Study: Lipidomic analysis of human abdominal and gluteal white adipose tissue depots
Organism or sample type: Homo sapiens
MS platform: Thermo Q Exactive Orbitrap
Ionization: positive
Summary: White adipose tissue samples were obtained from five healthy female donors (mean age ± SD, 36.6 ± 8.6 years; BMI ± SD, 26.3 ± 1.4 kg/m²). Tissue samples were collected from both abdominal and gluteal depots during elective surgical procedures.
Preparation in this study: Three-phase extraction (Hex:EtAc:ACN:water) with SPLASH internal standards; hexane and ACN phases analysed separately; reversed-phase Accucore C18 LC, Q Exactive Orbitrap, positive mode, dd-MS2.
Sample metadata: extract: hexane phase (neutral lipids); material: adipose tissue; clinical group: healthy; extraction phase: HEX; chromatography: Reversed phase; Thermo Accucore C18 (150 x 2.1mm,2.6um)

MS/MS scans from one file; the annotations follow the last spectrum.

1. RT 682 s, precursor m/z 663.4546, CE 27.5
m=495.2665 i=100 "C30H40O4P+ loss of C12H24"
m=551.3293 i=35 "C34H48O4P+ loss of C8H16"
m=439.2037 i=29 "C26H32O4P+"
m=555.3240 i=14
m=607.3914 i=7
m=55.0294 i=6
m=611.3868 i=5
m=383.1407 i=5
m=499.2614 i=3
m=57.0707 i=3
2. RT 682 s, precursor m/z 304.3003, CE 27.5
m=304.3000 i=100 "precursor"
m=91.0547 i=28 "C7H7+"
m=212.2373 i=22 "C14H30N+ loss of C7H8"
m=182.1178 i=12
m=58.0660 i=7 "C3H8N+"
m=82.9455 i=2
m=96.9634 i=1
m=90.9771 i=1
m=111.1172 i=1
m=59.0499 i=1
m=71.0499 i=1
m=150.0913 i=1
3. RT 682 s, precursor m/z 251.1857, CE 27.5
m=59.0500 i=100 "C3H7O+ loss of C9H20O4"
m=98.9846 i=66
m=89.0603 i=45 "C4H9O2+ loss of C8H18O3"
m=101.0965 i=40 "C6H13O+ loss of C6H14O4"
m=159.0418 i=20
m=153.0700 i=20
m=117.0913 i=18 "C6H13O2+ loss of C6H14O3"
m=233.0366 i=12
m=57.0707 i=10 "C4H9+ loss of C8H18O5"
m=95.0497 i=10 "C6H7O+ loss of C6H20O4"
m=149.1174 i=9 "C7H17O3+ loss of C5H10O2"
m=83.0862 i=9 "C6H11+ loss of C6H16O5"
m=133.0861 i=9 "C6H13O3+ loss of C6H14O2"
m=95.0860 i=8 "C7H11+ loss of C5H16O5"
m=80.9485 i=7
m=137.0962 i=6 "C9H13O+ loss of C3H14O4"
m=107.9672 i=6
m=81.0706 i=5 "C6H9+ loss of C6H18O5"
m=119.1068 i=5 "C6H15O2+ loss of C6H12O3"
m=57.0343 i=5 "C3H5O+ loss of C9H22O4"
m=121.1014 i=5
m=233.1902 i=5
m=107.0706 i=5 "C4H11O3+ loss of C8H16O2"
m=87.0811 i=4 "C5H11O+ loss of C7H16O4"
m=175.0157 i=4
m=69.0705 i=4
m=109.1015 i=4
m=75.0447 i=4
m=145.1224 i=4
m=55.0549 i=3
m=215.1792 i=3
m=53.0393 i=3
m=107.0859 i=3
m=99.0808 i=3
m=96.9634 i=3
m=61.0655 i=3
4. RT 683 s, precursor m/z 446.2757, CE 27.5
m=129.0549 i=100 "C6H9O3+"
m=147.0653 i=75 "C6H11O4+"
m=211.1331 i=64 "C12H19O3+"
m=229.1434 i=59
m=201.1121 i=55 "C10H17O4+"
m=83.0862 i=50 "C6H11+"
m=111.0444 i=42 "C6H7O2+"
m=183.1018 i=34 "C10H15O3+"
m=171.1016 i=22 "C9H15O3+"
m=283.1911 i=18 "C16H27O4+ loss of C6H13NO4"
m=101.0603 i=18 "C5H9O2+"
m=271.1912 i=17 "C15H27O4+ loss of C7H13NO4"
m=71.0498 i=16 "C4H7O+"
m=429.2495 i=14 "C22H37O8+ loss of NH3"
m=164.9212 i=13
m=339.1798 i=12
m=289.2016 i=10 "C15H29O5+ loss of C7H11NO3"
m=141.0912 i=10 "C8H13O2+"
m=96.9626 i=10
m=106.9510 i=9
m=189.1124 i=9 "C9H17O4+"
m=55.0550 i=9 "C4H7+"
m=96.9658 i=8
m=133.0862 i=8 "C6H13O3+"
m=411.2388 i=8 "C22H35O7+ loss of H2O + NH3"
m=103.0394 i=8 "C4H7O3+"
m=66.0998 i=7
m=89.0603 i=6 "C4H9O2+"
m=193.1228 i=6 "C12H17O2+"
m=357.1913 i=6 "C18H29O7+ loss of C4H11NO"
m=90.9772 i=5
m=107.0861 i=5 "C8H11+"
m=414.0161 i=5
m=224.8760 i=5
m=411.0695 i=5
m=107.9674 i=4
5. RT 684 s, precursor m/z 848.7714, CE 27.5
m=549.4887 i=100 "C35H65O4+"
m=95.0860 i=50 "C7H11+"
m=575.5045 i=49 "C37H67O4+"
m=577.5193 i=40
m=81.0705 i=39 "C6H9+"
m=83.0862 i=33 "C6H11+"
m=97.1017 i=30 "C7H13+"
m=109.1017 i=26 "C8H13+"
m=121.1016 i=24
m=135.1171 i=21
m=265.2527 i=20
m=603.5350 i=20
m=69.0706 i=19 "C5H9+"
m=123.1172 i=18
m=71.0863 i=18 "C5H11+"
m=67.0550 i=16 "C5H7+"
m=111.1174 i=12 "C8H15+"
m=149.1325 i=12 "C11H17+"
m=96.9634 i=10
m=137.1325 i=10 "C10H17+"
m=237.2220 i=10 "C16H29O+"
m=551.5031 i=10
m=93.0705 i=9 "C7H9+"
m=85.1017 i=9 "C6H13+"
m=125.1328 i=7 "C9H17+"
m=151.1485 i=7 "C11H19+"
m=239.2376 i=6 "C16H31O+"
m=339.2896 i=5
m=313.2743 i=5 "C19H37O3+"
m=107.0859 i=5 "C8H11+"
m=61.0542 i=4
m=163.1486 i=4 "C12H19+"
m=247.2425 i=4 "C18H31+"
m=165.1642 i=3
m=211.2059 i=3
m=139.1116 i=3
6. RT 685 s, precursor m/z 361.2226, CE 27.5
m=129.0185 i=100 "C5H5O4+"
m=185.0811 i=49 "C9H13O4+ loss of C9H20O3"
m=245.1387 i=7
m=157.0134 i=7 "C6H5O5+"
m=189.0761 i=4
m=57.0707 i=4 "C4H9+ from *CCCC"
m=164.9205 i=2
7. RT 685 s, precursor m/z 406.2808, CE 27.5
m=185.0812 i=100 "C9H13O4+"
m=164.9207 i=46
m=212.1188 i=43
m=129.0186 i=35 "C5H5O4+"
m=96.9644 i=30
m=80.9486 i=16
m=245.1386 i=16 "C12H21O5+ loss of C8H19NO2"
m=107.9674 i=14
m=89.0603 i=12 "C4H9O2+"
m=94.0264 i=11
m=102.0907 i=9
8. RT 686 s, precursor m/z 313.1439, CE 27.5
m=91.0548 i=100 "C7H7+"
m=149.0235 i=32 "C8H5O3+ loss of C11H16O"
m=57.0707 i=7 "C4H9+"
m=209.0809 i=7 "C11H13O4+ loss of C8H8"
m=191.0703 i=5 "C11H11O3+ loss of C8H10O"
m=71.0863 i=5 "C5H11+"
m=95.0861 i=4 "C7H11+"
m=109.1016 i=4 "C8H13+"
m=59.0499 i=4 "C3H7O+"
m=85.1019 i=4
m=81.0705 i=3
m=83.0861 i=3
m=69.0706 i=3
m=97.1016 i=2
m=123.1172 i=2
9. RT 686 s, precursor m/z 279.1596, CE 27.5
m=149.0236 i=100 "C8H5O3+ loss of C8H18O"
m=80.9485 i=30
m=209.0811 i=20 "C11H13O4+ loss of C5H10"
m=57.0707 i=20 "C4H9+"
m=191.0706 i=14 "C11H11O3+ loss of C5H12O"
m=87.0447 i=8 "C4H7O2+ loss of C12H16O2"
m=101.0602 i=7 "C5H9O2+ loss of C11H14O2"
m=167.0340 i=7 "C8H7O4+ loss of C8H16"
m=95.0861 i=5 "C7H11+ loss of C9H12O4"
m=66.0928 i=5
m=81.0706 i=5 "C6H9+ loss of C10H14O4"
m=164.9209 i=4
m=90.9772 i=4
m=71.0863 i=4
m=109.1015 i=3
m=67.0551 i=3
m=121.1015 i=3
m=279.1571 i=3 "precursor"
m=107.0859 i=2
m=59.0499 i=2
m=95.0497 i=2
m=69.0706 i=2
m=93.0704 i=2
10. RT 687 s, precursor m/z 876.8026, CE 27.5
m=577.5195 i=100 "C37H69O4+"
m=603.5352 i=51 "C39H71O4+"
m=95.0861 i=35 "C7H11+"
m=83.0862 i=24 "C6H11+"
m=81.0705 i=23 "C6H9+"
m=265.2528 i=20 "C18H33O+"
m=109.1016 i=20 "C8H13+"
m=69.0707 i=19 "C5H9+"
m=97.1017 i=18 "C7H13+"
m=135.1170 i=17
m=71.0863 i=16 "C5H11+"
m=121.1015 i=15
m=67.0550 i=14 "C5H7+"
m=123.1171 i=11
m=85.1018 i=10 "C6H13+"
m=111.1172 i=10 "C8H15+"
m=149.1326 i=7 "C11H17+"
m=247.2423 i=7 "C18H31+"
m=239.2371 i=5 "C16H31O+"
m=137.1327 i=5 "C10H17+"
m=165.1640 i=4 "C12H21+"
m=93.0704 i=4
m=339.2896 i=4
m=151.1482 i=4
m=107.0860 i=3
m=66.0701 i=3
m=163.1483 i=3
m=153.1273 i=3
m=575.5040 i=3
m=96.9639 i=2
m=67.0595 i=2
m=313.2745 i=2
11. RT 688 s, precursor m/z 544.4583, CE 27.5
m=355.2845 i=100 "C21H39O4+ loss of C10H23NO2"
m=383.3160 i=49 "C23H43O4+ loss of C8H19NO2"
m=155.1432 i=34 "C10H19O+"
m=57.0707 i=32 "C4H9+"
m=127.1121 i=23 "C8H15O+"
m=71.0863 i=22 "C5H11+"
m=85.1017 i=20 "C6H13+"
m=65.9481 i=19
m=81.0705 i=15 "C6H9+"
m=173.1537 i=15 "C10H21O2+"
m=95.0861 i=14 "C7H11+"
m=96.9631 i=11
m=65.9462 i=10
m=67.0549 i=9 "C5H7+"
m=109.1017 i=8 "C8H13+"
m=137.1327 i=7 "C10H17+"
m=145.1227 i=6 "C8H17O2+"
m=90.9771 i=5
m=120.0038 i=4
m=544.4504 i=4
m=158.9643 i=4
m=89.0603 i=4
m=246.0488 i=3
m=233.2112 i=3
m=462.0262 i=3
m=233.2969 i=3
m=97.1015 i=3
m=303.7659 i=3
m=90.0711 i=3
m=433.6744 i=3
m=145.8804 i=3
m=205.1100 i=3
m=247.2885 i=3
m=279.8038 i=3
m=89.0116 i=3
m=209.2653 i=3
12. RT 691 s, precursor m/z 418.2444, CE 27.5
m=201.1123 i=100 "C10H17O4+"
m=129.0549 i=42 "C6H9O3+"
m=183.1018 i=30 "C10H15O3+"
m=147.0653 i=27 "C6H11O4+"
m=111.0445 i=16 "C6H7O2+"
m=171.1020 i=9 "C9H15O3+"
m=401.2179 i=8 "C20H33O8+ loss of NH3"
m=255.1590 i=7
m=80.9485 i=6
m=101.0602 i=6 "C5H9O2+"
m=55.0551 i=6 "C4H7+"
m=133.0862 i=5 "C6H13O3+"
m=96.9642 i=5
m=261.1705 i=5 "C13H25O5+ loss of C7H11NO3"
m=89.0603 i=5 "C4H9O2+"
m=329.1599 i=4 "C16H25O7+ loss of C4H11NO"
m=189.1126 i=4 "C9H17O4+"
m=135.1172 i=4
m=164.9205 i=3
m=311.1491 i=3
m=90.9772 i=3
m=231.1596 i=2
m=149.1175 i=2
m=358.1493 i=2
13. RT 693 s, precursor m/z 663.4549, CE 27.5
m=495.2666 i=100 "C30H40O4P+ loss of C12H24"
m=551.3292 i=36 "C34H48O4P+ loss of C8H16"
m=439.2038 i=30 "C26H32O4P+"
m=555.3240 i=12
m=607.3915 i=7 "C38H56O4P+ loss of C4H8"
m=55.0293 i=6
m=611.3862 i=6
m=383.1411 i=5 "C22H24O4P+"
m=57.0703 i=4
m=499.2615 i=3
14. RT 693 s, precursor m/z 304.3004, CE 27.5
m=304.3002 i=100 "precursor"
m=91.0548 i=28 "C7H7+"
m=212.2375 i=24 "C14H30N+ loss of C7H8"
m=182.1178 i=10
m=58.0660 i=8 "C3H8N+"
m=96.9644 i=3
m=82.9455 i=2
m=111.1173 i=2 "C8H15+ loss of C13H23N"
m=90.9771 i=2
m=69.0706 i=1
m=150.0914 i=1
m=59.0500 i=1
m=107.9669 i=1
m=82.0656 i=1
m=57.0706 i=1
m=113.0602 i=1
15. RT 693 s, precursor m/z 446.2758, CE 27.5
m=129.0549 i=100 "C6H9O3+"
m=147.0653 i=86 "C6H11O4+"
m=211.1331 i=66 "C12H19O3+"
m=229.1437 i=61 "C12H21O4+"
m=201.1123 i=56 "C10H17O4+"
m=83.0862 i=53 "C6H11+"
m=111.0445 i=49 "C6H7O2+"
m=183.1020 i=33 "C10H15O3+"
m=283.1903 i=30
m=101.0602 i=20 "C5H9O2+"
m=271.1904 i=19
m=164.9209 i=18
m=71.0499 i=16 "C4H7O+"
m=141.0912 i=14 "C8H13O2+"
m=429.2495 i=14 "C22H37O8+ loss of NH3"
m=171.1020 i=13 "C9H15O3+"
m=193.1223 i=13 "C12H17O2+"
m=96.9636 i=12
m=55.0550 i=11 "C4H7+"
m=224.8763 i=10
m=289.2016 i=10 "C15H29O5+ loss of C7H11NO3"
m=189.1125 i=9 "C9H17O4+"
m=339.1804 i=8
m=357.1899 i=7
m=101.0966 i=7 "C6H13O+"
m=411.2382 i=7 "C22H35O7+ loss of H2O + NH3"
m=133.0861 i=6 "C6H13O3+"
m=231.1595 i=5 "C12H23O4+"
m=89.0603 i=5 "C4H9O2+"
m=135.1169 i=5
m=232.9084 i=5
m=329.1577 i=5
m=272.8359 i=4
m=80.9485 i=4
m=161.1540 i=4 "C9H21O2+"
m=95.0862 i=4
16. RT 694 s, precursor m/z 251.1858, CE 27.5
m=59.0500 i=100 "C3H7O+ loss of C9H20O4"
m=98.9847 i=69
m=89.0603 i=46 "C4H9O2+ loss of C8H18O3"
m=101.0966 i=40 "C6H13O+ loss of C6H14O4"
m=159.0419 i=21
m=153.0701 i=17
m=117.0914 i=15 "C6H13O2+ loss of C6H14O3"
m=149.1175 i=12 "C7H17O3+ loss of C5H10O2"
m=233.0363 i=11
m=133.0862 i=11 "C6H13O3+ loss of C6H14O2"
m=95.0497 i=11 "C6H7O+ loss of C6H20O4"
m=57.0707 i=9 "C4H9+ loss of C8H18O5"
m=83.0862 i=8 "C6H11+ loss of C6H16O5"
m=95.0861 i=8 "C7H11+ loss of C5H16O5"
m=80.9485 i=8
m=233.1905 i=7
m=107.9673 i=6
m=57.0344 i=6 "C3H5O+ loss of C9H22O4"
m=81.0705 i=6 "C6H9+ loss of C6H18O5"
m=119.1069 i=6 "C6H15O2+ loss of C6H12O3"
m=96.9632 i=6
m=109.1016 i=5 "C8H13+ loss of C4H14O5"
m=107.0860 i=5 "C8H11+ loss of C4H16O5"
m=137.0963 i=5 "C9H13O+ loss of C3H14O4"
m=175.0157 i=5
m=75.0447 i=4 "C3H7O2+ loss of C9H20O3"
m=107.0707 i=4 "C4H11O3+ loss of C8H16O2"
m=53.0394 i=4 "C4H5+ loss of C8H22O5"
m=69.0706 i=4 "C5H9+ loss of C7H18O5"
m=61.0656 i=4
m=121.1015 i=4
m=99.0809 i=4
m=121.1225 i=4
m=87.0810 i=3
m=215.1796 i=3
m=71.0862 i=3
17. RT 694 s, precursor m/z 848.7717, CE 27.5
m=355.0701 i=100
m=549.4885 i=79 "C35H65O4+"
m=91.0580 i=75
m=359.0287 i=60
m=299.0621 i=51
m=575.5041 i=44 "C37H67O4+"
m=285.0098 i=43
m=95.0861 i=40 "C7H11+"
m=81.0706 i=31 "C6H9+"
m=577.5193 i=30
m=83.0862 i=25 "C6H11+"
m=109.1016 i=23 "C8H13+"
m=97.1017 i=22 "C7H13+"
m=133.1046 i=21
m=73.0475 i=21
m=415.1273 i=21
m=603.5359 i=19 "C39H71O4+"
m=135.1170 i=19
m=356.0710 i=18
m=69.0707 i=17 "C5H9+"
m=67.0550 i=17 "C5H7+"
m=71.0863 i=17 "C5H11+"
m=167.0558 i=17 "C5H11O6+"
m=223.0638 i=16
m=265.2530 i=16 "C18H33O+"
m=121.1015 i=16
m=360.0290 i=15
m=419.0862 i=15
m=345.0668 i=15
m=225.0429 i=13
m=123.1171 i=12
m=85.1019 i=12 "C6H13+"
m=111.1173 i=11 "C8H15+"
m=300.0622 i=10
m=429.0893 i=9
m=341.1082 i=9
18. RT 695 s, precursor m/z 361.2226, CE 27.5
m=129.0185 i=100 "C5H5O4+"
m=185.0811 i=46 "C9H13O4+ loss of C9H20O3"
m=157.0134 i=7 "C6H5O5+"
m=245.1385 i=6
m=57.0707 i=4 "C4H9+ from *CCCC"
m=189.0759 i=3
m=164.9209 i=2

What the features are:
1 (663.4546): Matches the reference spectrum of Tris(2,4-di-tert-butylphenyl)phosphate. Formula C42H63O4P, ion [M+H]+, structure CC(C)(C)c1ccc(OP(=O)(Oc2ccc(C(C)(C)C)cc2C(C)(C)C)Oc2ccc(C(C)(C)C)cc2C(C)(C)C)c(C(C)(C)C)c1.
2 (304.3003): [M]+ of C21H38N: Benzododecinium, CCCCCCCCCCCC[N+](C)(C)Cc1ccccc1, or an isomer much like it. Class: Benzene and substituted derivatives.
Chance of each structure for C21H38N [M]+: Benzododecinium, CCCCCCCCCCCC[N+](C)(C)Cc1ccccc1 (0.99); not listed (0.01)
3 (251.1857): C12H27O5+; most likely C12H26O5 as [M+H]+. No structure assigned.
4 (446.2757): C22H40NO8+; most likely C22H36O8 as [M+NH4]+. No structure assigned.
Chance of each structure for C22H36O8 [M+NH4]+: O=C1CCCCC(=O)OCCCCOC(=O)CCCCC(=O)OCCCCCCO1 (in silico) (0.09); CC1(C)COC(=O)CCCCC(=O)OCC(C)(C)COC(=O)CCCCC(=O)OC1 (0.04); O=C1CCCCCCC(=O)OCCCCOC(=O)CCCCC(=O)OCCCCO1 (in silico) (0.03); not listed (0.84)
5 (848.7714): triacylglycerol; TG 50:2; C53H98O6; [M+NH4]+.
6 (361.2226): Tributyl citrate, C18H32O7, [M+H]+, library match (level 2). SMILES C(CC)COC(=O)C(O)(CC(=O)OCCCC)CC(=O)OCCCC. Belongs to Carboxylic acids and derivatives.
7 (406.2808): C20H40NO7+; most likely C20H36O7 as [M+NH4]+. No structure assigned. Class: Carboxylic acids and derivatives.
Chance of each structure for C20H36O7 [M+NH4]+: CCCCCCOC(=O)C(O)(CC(=O)OCCCC)CC(=O)OCCCC (0.20); CCCCCCOC(=O)CC(O)(CC(=O)OCCCC)C(=O)OCCCC (in silico) (0.12); not listed (0.68)
8 (313.1439): [M+H]+ of C19H20O4: Benzyl butyl phthalate, CCCCOC(=O)c1ccccc1C(=O)OCc1ccccc1, or an isomer much like it. Class: Benzene and substituted derivatives.
Chance of each structure for C19H20O4 [M+H]+: Benzyl butyl phthalate, CCCCOC(=O)c1ccccc1C(=O)OCc1ccccc1 (0.90); not listed (0.10)
9 (279.1596): C16H23O4+; most likely C16H22O4 as [M+H]+. No structure assigned. Class: Benzene and substituted derivatives.
Chance of each structure for C16H22O4 [M+H]+: 2-O-pentan-2-yl 1-O-propyl benzene-1,2-dicarboxylate, CCCOC(=O)c1ccccc1C(=O)OC(C)CCC (0.06); Dibutyl phthalate, CCCCOC(=O)c1ccccc1C(=O)OCCCC (0.04); Diisobutyl phthalate, CC(C)COC(=O)c1ccccc1C(=O)OCC(C)C (0.03); not listed (0.87)
10 (876.8026): triacylglycerol; TG 52:2; C55H102O6; [M+NH4]+.
11 (544.4583): C31H62NO6+; most likely C31H58O6 as [M+NH4]+. No structure assigned. Class: Glycerolipids.
12 (418.2444): The ion is C20H36NO8+.
13 (663.4549): Tris(2,4-di-tert-butylphenyl)phosphate, C42H63O4P, [M+H]+, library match (level 2). SMILES CC(C)(C)c1ccc(OP(=O)(Oc2ccc(C(C)(C)C)cc2C(C)(C)C)Oc2ccc(C(C)(C)C)cc2C(C)(C)C)c(C(C)(C)C)c1
14 (304.3004): [M]+ of C21H38N: Benzododecinium, CCCCCCCCCCCC[N+](C)(C)Cc1ccccc1, or an isomer much like it. Class: Benzene and substituted derivatives.
Chance of each structure for C21H38N [M]+: Benzododecinium, CCCCCCCCCCCC[N+](C)(C)Cc1ccccc1 (0.99); not listed (0.01)
15 (446.2758): C22H40NO8+; most likely C22H36O8 as [M+NH4]+. No structure assigned.
Chance of each structure for C22H36O8 [M+NH4]+: O=C1CCCCC(=O)OCCCCOC(=O)CCCCC(=O)OCCCCCCO1 (in silico) (0.09); CC1(C)COC(=O)CCCCC(=O)OCC(C)(C)COC(=O)CCCCC(=O)OC1 (0.04); O=C1CCCCCCC(=O)OCCCCOC(=O)CCCCC(=O)OCCCCO1 (in silico) (0.03); not listed (0.84)
16 (251.1858): C12H27O5+; most likely C12H26O5 as [M+H]+. No structure assigned.
17 (848.7717): Lipid: TG 50:2 (C53H98O6, [M+NH4]+). Sum composition; the individual chains are not resolved.
18 (361.2226): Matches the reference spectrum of Tributyl citrate. Formula C18H32O7, ion [M+H]+, structure CCCCOC(=O)CC(O)(CC(=O)OCCCC)C(=O)OCCCC.
